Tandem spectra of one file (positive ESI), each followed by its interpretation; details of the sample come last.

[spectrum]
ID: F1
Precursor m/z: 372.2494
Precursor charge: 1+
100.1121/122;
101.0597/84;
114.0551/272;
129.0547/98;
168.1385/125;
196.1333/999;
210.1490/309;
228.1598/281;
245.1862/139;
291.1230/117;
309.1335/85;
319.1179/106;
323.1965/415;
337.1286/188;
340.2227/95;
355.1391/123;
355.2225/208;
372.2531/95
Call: C18H34N3O5+; most likely C18H33N3O5 as [M+H]+. No structure assigned. Eluted at 4.4 min.
Fragment ions: 100.1121 C6H14N+; 101.0597 C5H9O2+; 114.0551 C5H8NO2+; 129.0547 C6H9O3+; 168.1385 C10H18NO+; 196.1333 C11H18NO2+; 210.1490 C12H20NO2+; 228.1598 C12H22NO3+; 245.1862 C12H25N2O3+; 323.1965 C17H27N2O4+ loss of CH7NO; 340.2227 C17H30N3O4+ loss of CH4O; 355.2225 C18H31N2O5+ loss of NH3; 372.2531 C18H34N3O5+ precursor

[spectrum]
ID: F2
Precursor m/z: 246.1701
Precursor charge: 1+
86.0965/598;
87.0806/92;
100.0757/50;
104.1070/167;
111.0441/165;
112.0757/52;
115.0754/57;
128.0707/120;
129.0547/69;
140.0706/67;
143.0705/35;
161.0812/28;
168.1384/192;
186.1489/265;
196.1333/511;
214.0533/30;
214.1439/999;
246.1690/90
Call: Composition C12H24NO4+; not identified further. Eluted at 4.2 min.
Fragment ions: 86.0965 C5H12N+; 87.0806 C5H11O+; 100.0757 C5H10NO+; 104.1070 C5H14NO+; 111.0441 C6H7O2+; 112.0757 C6H10NO+; 115.0754 C6H11O2+; 128.0707 C6H10NO2+; 129.0547 C6H9O3+; 168.1384 C10H18NO+ loss of C2H6O3; 186.1489 C10H20NO2+ loss of C2H4O2; 196.1333 C11H18NO2+ loss of CH6O2; 214.1439 C11H20NO3+ loss of CH4O; 246.1690 C12H24NO4+ precursor

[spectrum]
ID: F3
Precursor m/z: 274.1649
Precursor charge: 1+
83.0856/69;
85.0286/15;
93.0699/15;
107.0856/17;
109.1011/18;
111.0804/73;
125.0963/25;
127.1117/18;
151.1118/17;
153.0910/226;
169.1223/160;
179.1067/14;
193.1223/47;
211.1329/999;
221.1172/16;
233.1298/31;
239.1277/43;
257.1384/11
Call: Composition C13H24NO5+; not identified further. Eluted at 4.6 min.
Fragment ions: 83.0856 C6H11+; 111.0804 C7H11O+; 153.0910 C9H13O2+; 169.1223 C10H17O2+; 193.1223 C12H17O2+ loss of CH7NO3; 211.1329 C12H19O3+ loss of CH5NO2; 239.1277 C13H19O4+ loss of H2O + NH3

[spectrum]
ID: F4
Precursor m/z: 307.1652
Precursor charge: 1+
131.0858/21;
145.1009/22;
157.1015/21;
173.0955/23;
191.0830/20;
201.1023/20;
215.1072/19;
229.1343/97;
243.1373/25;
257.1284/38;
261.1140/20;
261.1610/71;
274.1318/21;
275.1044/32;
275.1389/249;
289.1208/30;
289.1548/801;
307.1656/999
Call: C16H23N2O4+; most likely C16H22N2O4 as [M+H]+. No structure assigned. Eluted at 4.2 min.
Fragment ions: 229.1343 C14H17N2O+ loss of C2H6O3; 257.1284 C15H17N2O2+ loss of CH6O2; 275.1389 C15H19N2O3+ loss of CH4O; 289.1548 C16H21N2O3+ loss of H2O; 307.1656 C16H23N2O4+ precursor

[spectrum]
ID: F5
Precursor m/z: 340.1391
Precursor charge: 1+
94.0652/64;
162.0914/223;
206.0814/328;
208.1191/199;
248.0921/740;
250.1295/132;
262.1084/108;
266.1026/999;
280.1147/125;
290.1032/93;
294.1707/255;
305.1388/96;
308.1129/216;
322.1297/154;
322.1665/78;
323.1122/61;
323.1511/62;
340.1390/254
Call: C16H22NO7+; most likely C16H21NO7 as [M+H]+. No structure assigned. Eluted at 4.3 min.
Fragment ions: 94.0652 C6H8N+; 162.0914 C10H12NO+; 206.0814 C11H12NO3+; 248.0921 C13H14NO4+ loss of C3H8O3; 262.1084 C14H16NO4+ loss of C2H6O3; 266.1026 C13H16NO5+ loss of C3H6O2; 290.1032 C15H16NO5+ loss of CH6O2; 308.1129 C15H18NO6+ loss of CH4O; 322.1297 C16H20NO6+ loss of H2O; 323.1122 C16H19O7+ loss of NH3; 340.1390 C16H22NO7+ precursor

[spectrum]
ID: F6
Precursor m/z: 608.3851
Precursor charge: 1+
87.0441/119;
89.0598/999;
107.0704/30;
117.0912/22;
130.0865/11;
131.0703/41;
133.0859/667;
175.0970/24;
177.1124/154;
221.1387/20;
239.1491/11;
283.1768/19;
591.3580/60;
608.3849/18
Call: C26H54O14, [M+NH4]+: HO-PEG13-OH or an isomer (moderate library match). OCCOCCOCCOCCOCCOCCOCCOCCOCCOCCOCCOCCOCCO. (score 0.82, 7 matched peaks). Eluted at 4.6 min.
Fragment ions: 87.0441 C4H7O2+; 89.0598 C4H9O2+; 117.0912 C6H13O2+; 133.0859 C6H13O3+; 177.1124 C8H17O4+; 221.1387 C10H21O5+; 608.3849 C26H58NO14+ precursor

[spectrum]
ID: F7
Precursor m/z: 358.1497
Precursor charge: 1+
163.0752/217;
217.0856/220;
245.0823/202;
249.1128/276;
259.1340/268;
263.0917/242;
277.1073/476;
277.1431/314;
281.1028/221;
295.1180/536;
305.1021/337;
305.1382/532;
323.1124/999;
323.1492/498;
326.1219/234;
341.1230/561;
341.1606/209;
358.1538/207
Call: Composition C16H24NO8+; not identified further. Eluted at 4.4 min.
Fragment ions: 163.0752 C10H11O2+; 217.0856 C13H13O3+; 249.1128 C14H17O4+; 263.0917 C14H15O5+ loss of C2H9NO3; 277.1073 C15H17O5+ loss of CH7NO3; 281.1028 C14H17O6+ loss of C2H7NO2; 295.1180 C15H19O6+ loss of CH5NO2; 305.1021 C16H17O6+ loss of 2 H2O + NH3; 323.1124 C16H19O7+ loss of H2O + NH3; 341.1230 C16H21O8+ loss of NH3; 358.1538 C16H24NO8+ precursor

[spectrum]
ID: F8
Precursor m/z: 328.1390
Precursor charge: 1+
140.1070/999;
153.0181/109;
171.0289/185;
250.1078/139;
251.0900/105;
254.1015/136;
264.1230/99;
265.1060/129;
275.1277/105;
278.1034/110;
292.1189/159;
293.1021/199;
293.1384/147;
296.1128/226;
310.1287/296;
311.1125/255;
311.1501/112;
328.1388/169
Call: Composition C15H22NO7+; not identified further. Eluted at 4.2 min.
Fragment ions: 140.1070 C8H14NO+; 153.0181 C7H5O4+; 171.0289 C7H7O5+; 250.1078 C13H16NO4+ loss of C2H6O3; 254.1015 C12H16NO5+ loss of C3H6O2; 264.1230 C14H18NO4+ loss of CH2O2 + H2O; 278.1034 C14H16NO5+ loss of CH6O2; 292.1189 C15H18NO5+ loss of 2 H2O; 293.1021 C15H17O6+ loss of H2O + NH3; 296.1128 C14H18NO6+ loss of CH4O; 310.1287 C15H20NO6+ loss of H2O; 311.1125 C15H19O7+ loss of NH3; 328.1388 C15H22NO7+ precursor

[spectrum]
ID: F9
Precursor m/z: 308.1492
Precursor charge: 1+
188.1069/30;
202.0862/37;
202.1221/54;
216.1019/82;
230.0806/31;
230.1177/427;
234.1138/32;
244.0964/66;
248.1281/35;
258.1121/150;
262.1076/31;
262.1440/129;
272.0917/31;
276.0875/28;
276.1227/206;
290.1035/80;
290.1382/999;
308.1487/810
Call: Composition C16H22NO5+; not identified further. Eluted at 4.4 min.
Fragment ions: 202.1221 C13H16NO+; 216.1019 C13H14NO2+ loss of C3H8O3; 230.1177 C14H16NO2+ loss of C2H6O3; 244.0964 C14H14NO3+ loss of C2H8O2; 258.1121 C15H16NO3+ loss of CH6O2; 262.1440 C15H20NO3+ loss of CH2O2; 276.1227 C15H18NO4+ loss of CH4O; 290.1382 C16H20NO4+ loss of H2O; 308.1487 C16H22NO5+ precursor

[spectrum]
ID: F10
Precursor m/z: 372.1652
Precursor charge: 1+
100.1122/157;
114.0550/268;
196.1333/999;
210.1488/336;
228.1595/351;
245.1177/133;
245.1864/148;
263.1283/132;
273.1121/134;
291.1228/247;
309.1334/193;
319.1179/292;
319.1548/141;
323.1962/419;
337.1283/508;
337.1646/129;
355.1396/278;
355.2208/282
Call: Composition C17H26NO8+; not identified further. Eluted at 4.4 min.
Fragment ions: 196.1333 C11H18NO2+; 210.1488 C12H20NO2+; 228.1595 C12H22NO3+; 245.1177 C15H17O3+; 263.1283 C15H19O4+; 273.1121 C16H17O4+ loss of CH9NO4; 291.1228 C16H19O5+ loss of CH7NO3; 309.1334 C16H21O6+ loss of CH5NO2; 319.1179 C17H19O6+ loss of 2 H2O + NH3; 337.1283 C17H21O7+ loss of H2O + NH3; 355.1396 C17H23O8+ loss of NH3

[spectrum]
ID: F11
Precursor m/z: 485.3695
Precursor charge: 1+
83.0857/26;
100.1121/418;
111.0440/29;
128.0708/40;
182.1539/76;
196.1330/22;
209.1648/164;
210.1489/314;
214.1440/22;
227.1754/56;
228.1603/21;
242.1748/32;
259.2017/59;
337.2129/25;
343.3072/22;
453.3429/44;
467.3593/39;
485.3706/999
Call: C25H49N4O5+; most likely C25H48N4O5 as [M+H]+. No structure assigned. Eluted at 4.7 min.
Fragment ions: 83.0857 C6H11+; 100.1121 C6H14N+; 111.0440 C6H7O2+; 128.0708 C6H10NO2+; 182.1539 C11H20NO+; 196.1330 C11H18NO2+; 209.1648 C12H21N2O+; 210.1489 C12H20NO2+; 214.1440 C11H20NO3+; 227.1754 C12H23N2O2+; 228.1603 C12H22NO3+; 242.1748 C13H24NO3+; 259.2017 C13H27N2O3+; 343.3072 C18H39N4O2+; 453.3429 C24H45N4O4+ loss of CH4O; 467.3593 C25H47N4O4+ loss of H2O; 485.3706 C25H49N4O5+ precursor

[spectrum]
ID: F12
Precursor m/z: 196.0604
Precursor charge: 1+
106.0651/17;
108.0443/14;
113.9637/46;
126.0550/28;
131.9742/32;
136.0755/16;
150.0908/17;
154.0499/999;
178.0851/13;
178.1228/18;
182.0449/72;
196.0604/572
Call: C9H10NO4+; most likely C9H9NO4 as [M+H]+. No structure assigned. Class: Pyridines and derivatives. Eluted at 4.7 min.
Fragment ions: 154.0499 C7H8NO3+ loss of C2H2O; 182.0449 C8H8NO4+ loss of CH2; 196.0604 C9H10NO4+ precursor
Candidates for C9H9NO4 [M+H]+, with the chance of each: COC(=O)c1cccc(C(=O)OC)n1 40%; dimethyl pyridine-2,5-dicarboxylate, COC(=O)c1ccc(C(=O)OC)nc1 4%; something else 56%

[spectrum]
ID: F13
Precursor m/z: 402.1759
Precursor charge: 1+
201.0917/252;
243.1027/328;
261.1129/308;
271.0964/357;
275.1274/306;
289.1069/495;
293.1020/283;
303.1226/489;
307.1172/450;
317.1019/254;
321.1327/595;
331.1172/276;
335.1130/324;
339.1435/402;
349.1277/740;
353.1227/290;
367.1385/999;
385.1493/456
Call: C18H28NO9+; most likely C18H24O9 as [M+NH4]+. No structure assigned. Eluted at 4.6 min.
Fragment ions: 201.0917 C13H13O2+; 243.1027 C15H15O3+; 261.1129 C15H17O4+; 271.0964 C16H15O4+; 275.1274 C16H19O4+; 289.1069 C16H17O5+; 293.1020 C15H17O6+; 303.1226 C17H19O5+ loss of CH9NO4; 307.1172 C16H19O6+ loss of C2H9NO3; 317.1019 C17H17O6+ loss of CH11NO3; 321.1327 C17H21O6+ loss of CH7NO3; 331.1172 C18H19O6+ loss of H9NO3; 335.1130 C17H19O7+ loss of CH9NO2; 339.1435 C17H23O7+ loss of CH5NO2; 349.1277 C18H21O7+ loss of 2 H2O + NH3; 353.1227 C17H21O8+ loss of CH7NO; 367.1385 C18H23O8+ loss of H2O + NH3; 385.1493 C18H25O9+ loss of NH3

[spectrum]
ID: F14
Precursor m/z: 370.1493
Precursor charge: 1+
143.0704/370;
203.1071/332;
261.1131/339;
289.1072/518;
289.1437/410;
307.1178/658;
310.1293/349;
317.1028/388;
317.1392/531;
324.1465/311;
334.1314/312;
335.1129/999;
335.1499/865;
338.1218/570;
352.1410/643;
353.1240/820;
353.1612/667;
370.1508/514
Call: Composition C17H24NO8+; not identified further. Eluted at 4.3 min.
Fragment ions: 143.0704 C7H11O3+; 203.1071 C13H15O2+; 261.1131 C15H17O4+; 289.1072 C16H17O5+ loss of CH7NO3; 307.1178 C16H19O6+ loss of CH5NO2; 310.1293 C15H20NO6+ loss of C2H4O2; 317.1028 C17H17O6+ loss of 2 H2O + NH3; 335.1129 C17H19O7+ loss of H2O + NH3; 353.1240 C17H21O8+ loss of NH3; 370.1508 C17H24NO8+ precursor

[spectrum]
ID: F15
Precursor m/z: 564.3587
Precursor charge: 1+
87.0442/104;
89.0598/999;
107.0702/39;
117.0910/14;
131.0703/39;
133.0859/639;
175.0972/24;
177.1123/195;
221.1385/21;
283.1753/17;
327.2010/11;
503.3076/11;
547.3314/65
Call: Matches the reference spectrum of dodecaethylene glycol. Formula C24H50O13, ion [M+NH4]+, structure OCCOCCOCCOCCOCCOCCOCCOCCOCCOCCOCCOCCO. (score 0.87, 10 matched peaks). Eluted at 4.5 min.
Fragment ions: 87.0442 C4H7O2+; 89.0598 C4H9O2+ (piece *CCOCCO); 117.0910 C6H13O2+; 131.0703 C6H11O3+; 133.0859 C6H13O3+ (piece *CCOCCOCCO); 175.0972 C8H15O4+; 177.1123 C8H17O4+ (piece *CCOCCOCCOCCO); 221.1385 C10H21O5+ (piece *CCOCCOCCOCCOCCO); 547.3314 C24H51O13+ loss of NH3

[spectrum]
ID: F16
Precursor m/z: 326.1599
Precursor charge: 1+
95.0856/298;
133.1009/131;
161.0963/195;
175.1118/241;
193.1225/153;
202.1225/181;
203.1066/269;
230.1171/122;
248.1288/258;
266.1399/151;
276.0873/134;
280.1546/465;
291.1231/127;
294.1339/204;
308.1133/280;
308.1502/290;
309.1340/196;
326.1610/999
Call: Composition C16H24NO6+; not identified further. Class: Carboxylic acids and derivatives. Eluted at 4.4 min.
Fragment ions: 95.0856 C7H11+; 133.1009 C10H13+; 161.0963 C11H13O+; 175.1118 C12H15O+; 193.1225 C12H17O2+; 202.1225 C13H16NO+; 203.1066 C13H15O2+; 230.1171 C14H16NO2+ loss of C2H8O4; 248.1288 C14H18NO3+ loss of C2H6O3; 280.1546 C15H22NO4+ loss of CH2O2; 291.1231 C16H19O5+ loss of H2O + NH3; 294.1339 C15H20NO5+ loss of CH4O; 308.1502 C16H22NO5+ loss of H2O; 309.1340 C16H21O6+ loss of NH3; 326.1610 C16H24NO6+ precursor

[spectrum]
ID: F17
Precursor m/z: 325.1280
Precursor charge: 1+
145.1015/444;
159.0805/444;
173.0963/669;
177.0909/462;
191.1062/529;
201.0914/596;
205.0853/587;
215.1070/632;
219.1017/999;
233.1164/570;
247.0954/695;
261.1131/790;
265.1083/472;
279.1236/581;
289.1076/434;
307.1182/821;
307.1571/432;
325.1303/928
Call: Composition C16H21O7+; not identified further. Eluted at 4.6 min.
Fragment ions: 145.1015 C11H13+; 159.0805 C11H11O+; 173.0963 C12H13O+; 177.0909 C11H13O2+; 191.1062 C12H15O2+; 201.0914 C13H13O2+; 205.0853 C12H13O3+; 215.1070 C14H15O2+; 219.1017 C13H15O3+; 233.1164 C14H17O3+ loss of C2H4O4; 261.1131 C15H17O4+ loss of CH2O2 + H2O; 279.1236 C15H19O5+ loss of CH2O2; 289.1076 C16H17O5+ loss of 2 H2O; 307.1182 C16H19O6+ loss of H2O; 325.1303 C16H21O7+ precursor

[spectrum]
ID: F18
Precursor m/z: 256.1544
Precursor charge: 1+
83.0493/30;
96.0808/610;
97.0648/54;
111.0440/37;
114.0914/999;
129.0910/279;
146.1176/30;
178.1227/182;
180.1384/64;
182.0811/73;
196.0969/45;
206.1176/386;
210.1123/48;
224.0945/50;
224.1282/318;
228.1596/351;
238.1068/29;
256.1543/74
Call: Composition C13H22NO4+; not identified further. Class: Fatty Acyls. Eluted at 4.2 min.
Fragment ions: 96.0808 C6H10N+; 97.0648 C6H9O+; 114.0914 C6H12NO+; 129.0910 C7H13O2+; 178.1227 C11H16NO+ loss of C2H6O3; 180.1384 C11H18NO+ loss of C2H4O3; 182.0811 C9H12NO3+ loss of C4H10O; 196.0969 C10H14NO3+ loss of C3H8O; 206.1176 C12H16NO2+ loss of CH6O2; 210.1123 C11H16NO3+ loss of C2H6O; 224.1282 C12H18NO3+ loss of CH4O; 228.1596 C12H22NO3+ loss of CO; 256.1543 C13H22NO4+ precursor

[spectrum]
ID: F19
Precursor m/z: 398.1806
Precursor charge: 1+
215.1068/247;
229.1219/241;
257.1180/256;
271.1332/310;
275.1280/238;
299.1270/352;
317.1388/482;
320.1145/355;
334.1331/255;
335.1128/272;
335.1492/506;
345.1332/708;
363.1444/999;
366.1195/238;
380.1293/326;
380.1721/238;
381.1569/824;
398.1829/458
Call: Composition C19H28NO8+; not identified further. Eluted at 4.6 min.
Fragment ions: 215.1068 C14H15O2+; 229.1219 C15H17O2+; 257.1180 C16H17O3+; 271.1332 C17H19O3+; 275.1280 C16H19O4+; 299.1270 C18H19O4+ loss of CH9NO4; 317.1388 C18H21O5+ loss of CH7NO3; 335.1128 C17H19O7+ loss of C2H9NO; 335.1492 C18H23O6+ loss of CH5NO2; 345.1332 C19H21O6+ loss of 2 H2O + NH3; 363.1444 C19H23O7+ loss of H2O + NH3; 398.1829 C19H28NO8+ precursor

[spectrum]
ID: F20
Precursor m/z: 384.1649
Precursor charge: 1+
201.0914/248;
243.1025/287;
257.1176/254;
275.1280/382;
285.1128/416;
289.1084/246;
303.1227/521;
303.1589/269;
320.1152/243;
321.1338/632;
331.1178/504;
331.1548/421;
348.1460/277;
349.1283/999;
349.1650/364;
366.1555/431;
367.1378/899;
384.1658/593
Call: Composition C18H26NO8+; not identified further. Eluted at 4.5 min.
Fragment ions: 201.0914 C13H13O2+; 243.1025 C15H15O3+; 257.1176 C16H17O3+; 275.1280 C16H19O4+; 285.1128 C17H17O4+ loss of CH9NO4; 303.1227 C17H19O5+ loss of CH7NO3; 321.1338 C17H21O6+ loss of CH5NO2; 331.1178 C18H19O6+ loss of 2 H2O + NH3; 349.1283 C18H21O7+ loss of H2O + NH3; 366.1555 C18H24NO7+ loss of H2O; 367.1378 C18H23O8+ loss of NH3; 384.1658 C18H26NO8+ precursor

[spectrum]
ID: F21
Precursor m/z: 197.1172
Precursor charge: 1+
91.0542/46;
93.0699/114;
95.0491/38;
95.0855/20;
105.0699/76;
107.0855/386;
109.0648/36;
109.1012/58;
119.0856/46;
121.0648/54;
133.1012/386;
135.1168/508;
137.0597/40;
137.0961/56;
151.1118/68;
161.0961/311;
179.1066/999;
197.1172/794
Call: Neutral formula C11H16O3 ([M+H]+); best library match Loliolide, SMILES CC1(C)CC(O)CC2(C)OC(=O)C=C12. Eluted at 4.6 min.
Fragment ions: 91.0542 C7H7+; 93.0699 C7H9+; 95.0491 C6H7O+; 95.0855 C7H11+; 105.0699 C8H9+ loss of C3H8O3; 107.0855 C8H11+ loss of C3H6O3; 109.0648 C7H9O+ loss of C4H8O2; 109.1012 C8H13+ loss of C3H4O3; 119.0856 C9H11+ loss of C2H6O3; 121.0648 C8H9O+ loss of C3H8O2; 133.1012 C10H13+ loss of CH2O2 + H2O; 135.1168 C10H15+ loss of CH2O3; 137.0597 C8H9O2+ loss of C3H8O; 137.0961 C9H13O+ loss of C2H4O2; 151.1118 C10H15O+ loss of CH2O2; 161.0961 C11H13O+ loss of 2 H2O; 179.1066 C11H15O2+ loss of H2O; 197.1172 C11H17O3+ precursor

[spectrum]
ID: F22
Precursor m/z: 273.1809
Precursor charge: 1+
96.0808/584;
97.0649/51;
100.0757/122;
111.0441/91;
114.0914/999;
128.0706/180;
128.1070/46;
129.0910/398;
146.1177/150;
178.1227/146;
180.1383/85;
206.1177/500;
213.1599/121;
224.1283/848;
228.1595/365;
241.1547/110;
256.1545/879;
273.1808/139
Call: Composition C13H25N2O4+; not identified further. Eluted at 4.3 min.
Fragment ions: 96.0808 C6H10N+; 97.0649 C6H9O+; 100.0757 C5H10NO+; 111.0441 C6H7O2+; 114.0914 C6H12NO+; 128.0706 C6H10NO2+; 128.1070 C7H14NO+; 129.0910 C7H13O2+; 146.1177 C7H16NO2+; 178.1227 C11H16NO+ loss of C2H9NO3; 180.1383 C11H18NO+ loss of C2H7NO3; 206.1177 C12H16NO2+ loss of CH9NO2; 213.1599 C11H21N2O2+ loss of C2H4O2; 224.1283 C12H18NO3+ loss of CH7NO; 228.1595 C12H22NO3+ loss of CH3NO; 241.1547 C12H21N2O3+ loss of CH4O; 256.1545 C13H22NO4+ loss of NH3; 273.1808 C13H25N2O4+ precursor

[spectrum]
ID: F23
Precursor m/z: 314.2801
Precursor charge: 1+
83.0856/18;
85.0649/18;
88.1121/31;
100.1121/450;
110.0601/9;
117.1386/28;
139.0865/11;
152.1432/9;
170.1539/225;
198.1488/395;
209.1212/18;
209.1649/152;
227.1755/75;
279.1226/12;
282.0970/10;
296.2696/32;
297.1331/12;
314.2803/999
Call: C17H36N3O2+; most likely C17H35N3O2 as [M+H]+. No structure assigned. Eluted at 4.7 min.
Fragment ions: 83.0856 C6H11+; 85.0649 C5H9O+; 88.1121 C5H14N+; 100.1121 C6H14N+; 117.1386 C6H17N2+; 170.1539 C10H20NO+; 198.1488 C11H20NO2+; 227.1755 C12H23N2O2+ loss of C5H13N; 296.2696 C17H34N3O+ loss of H2O; 314.2803 C17H36N3O2+ precursor
Candidates for C17H35N3O2 [M+H]+, with the chance of each: CCCCCNC(=O)CCCCC(=O)NCCCCCCN (in silico) 20%; something else 80%

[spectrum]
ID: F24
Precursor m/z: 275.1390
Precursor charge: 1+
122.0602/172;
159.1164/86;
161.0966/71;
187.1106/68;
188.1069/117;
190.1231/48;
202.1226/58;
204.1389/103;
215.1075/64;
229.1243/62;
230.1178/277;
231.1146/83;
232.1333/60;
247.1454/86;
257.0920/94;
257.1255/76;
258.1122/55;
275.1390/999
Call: Tentative composition C15H19N2O3+. Eluted at 4.3 min.
Fragment ions: 122.0602 C7H8NO+; 159.1164 C12H15+; 161.0966 C11H13O+; 188.1069 C12H14NO+ loss of C3H5NO2; 190.1231 C12H16NO+ loss of C3H3NO2; 202.1226 C13H16NO+ loss of C2H3NO2; 204.1389 C13H18NO+ loss of C2HNO2; 215.1075 C14H15O2+ loss of CH4N2O; 230.1178 C14H16NO2+ loss of CH3NO; 232.1333 C14H18NO2+ loss of HNCO; 258.1122 C15H16NO3+ loss of NH3; 275.1390 C15H19N2O3+ precursor

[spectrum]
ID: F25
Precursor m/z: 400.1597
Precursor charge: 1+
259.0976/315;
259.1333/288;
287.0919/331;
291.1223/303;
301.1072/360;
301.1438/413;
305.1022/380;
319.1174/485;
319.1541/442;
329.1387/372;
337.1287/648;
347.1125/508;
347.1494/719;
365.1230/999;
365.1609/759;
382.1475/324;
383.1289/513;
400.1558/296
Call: Composition C18H26NO9+; not identified further. Eluted at 4.5 min.
Fragment ions: 259.0976 C15H15O4+; 259.1333 C16H19O3+; 287.0919 C16H15O5+; 291.1223 C16H19O5+; 301.1072 C17H17O5+ loss of CH9NO4; 305.1022 C16H17O6+ loss of C2H9NO3; 319.1174 C17H19O6+ loss of CH7NO3; 337.1287 C17H21O7+ loss of CH5NO2; 347.1125 C18H19O7+ loss of 2 H2O + NH3; 365.1230 C18H21O8+ loss of H2O + NH3; 400.1558 C18H26NO9+ precursor

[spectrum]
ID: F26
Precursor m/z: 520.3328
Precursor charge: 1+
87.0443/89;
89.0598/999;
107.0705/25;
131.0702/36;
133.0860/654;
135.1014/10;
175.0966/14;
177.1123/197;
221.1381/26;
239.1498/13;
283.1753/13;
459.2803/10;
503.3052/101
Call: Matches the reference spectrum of undecaethylene glycol. Formula C22H46O12, ion [M+NH4]+, structure OCCOCCOCCOCCOCCOCCOCCOCCOCCOCCOCCO. A positional isomer or stereoisomer could give the same spectrum. Belongs to Organic oxygen compounds / Organooxygen compounds. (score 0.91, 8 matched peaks). Eluted at 4.3 min.
Fragment ions: 87.0443 C4H7O2+; 89.0598 C4H9O2+ (piece *CCOCCO); 131.0702 C6H11O3+; 133.0860 C6H13O3+ (piece *CCOCCOCCO); 175.0966 C8H15O4+; 177.1123 C8H17O4+ (piece *CCOCCOCCOCCO); 221.1381 C10H21O5+ (piece *CCOCCOCCOCCOCCO); 503.3052 C22H47O12+ loss of NH3

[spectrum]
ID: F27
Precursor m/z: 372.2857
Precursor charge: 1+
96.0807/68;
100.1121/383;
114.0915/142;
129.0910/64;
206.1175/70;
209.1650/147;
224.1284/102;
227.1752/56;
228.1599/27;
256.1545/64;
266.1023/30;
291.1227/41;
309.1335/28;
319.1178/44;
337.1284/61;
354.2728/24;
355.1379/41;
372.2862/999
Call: C19H38N3O4+; most likely C19H37N3O4 as [M+H]+. No structure assigned. Eluted at 4.2 min.
Fragment ions: 96.0807 C6H10N+; 100.1121 C6H14N+; 114.0915 C6H12NO+; 129.0910 C7H13O2+; 209.1650 C12H21N2O+; 227.1752 C12H23N2O2+; 228.1599 C12H22NO3+; 256.1545 C13H22NO4+; 372.2862 C19H38N3O4+ precursor

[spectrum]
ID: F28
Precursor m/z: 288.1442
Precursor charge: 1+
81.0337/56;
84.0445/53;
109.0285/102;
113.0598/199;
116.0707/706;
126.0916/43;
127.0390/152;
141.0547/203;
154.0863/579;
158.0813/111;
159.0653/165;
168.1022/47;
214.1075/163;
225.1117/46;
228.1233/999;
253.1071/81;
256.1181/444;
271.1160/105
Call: Composition C13H22NO6+; not identified further. Class: Carboxylic acids and derivatives. Eluted at 4.2 min.
Fragment ions: 81.0337 C5H5O+; 84.0445 C4H6NO+; 109.0285 C6H5O2+; 113.0598 C6H9O2+; 116.0707 C5H10NO2+; 126.0916 C7H12NO+; 127.0390 C6H7O3+; 141.0547 C7H9O3+; 154.0863 C8H12NO2+; 158.0813 C7H12NO3+; 159.0653 C7H11O4+; 168.1022 C9H14NO2+; 214.1075 C10H16NO4+ loss of C3H6O2; 225.1117 C12H17O4+ loss of CH5NO2; 228.1233 C11H18NO4+ loss of C2H4O2; 253.1071 C13H17O5+ loss of H2O + NH3; 256.1181 C12H18NO5+ loss of CH4O

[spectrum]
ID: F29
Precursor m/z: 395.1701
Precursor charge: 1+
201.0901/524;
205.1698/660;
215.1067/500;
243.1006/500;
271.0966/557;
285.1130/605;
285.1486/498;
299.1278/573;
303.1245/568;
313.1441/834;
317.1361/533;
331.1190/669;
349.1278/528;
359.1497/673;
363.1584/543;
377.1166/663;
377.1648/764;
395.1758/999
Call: C20H27O8+; most likely C20H26O8 as [M+H]+. No structure assigned. Eluted at 4.7 min.
Fragment ions: 201.0901 C13H13O2+; 215.1067 C14H15O2+; 285.1130 C17H17O4+; 285.1486 C18H21O3+; 299.1278 C18H19O4+ loss of C2H8O4; 313.1441 C19H21O4+ loss of CH6O4; 349.1278 C18H21O7+ loss of C2H6O; 359.1497 C20H23O6+ loss of 2 H2O

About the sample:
Source given for the study: environmental samples
Mass spectrometer: Q Exactive
Preparation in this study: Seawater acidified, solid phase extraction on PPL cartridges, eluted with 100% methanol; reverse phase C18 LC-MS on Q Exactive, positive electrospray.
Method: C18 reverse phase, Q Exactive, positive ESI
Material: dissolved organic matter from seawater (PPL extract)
Extract: solid phase extraction (PPL), methanol
Project: Lab ETNP 2017 and 2018
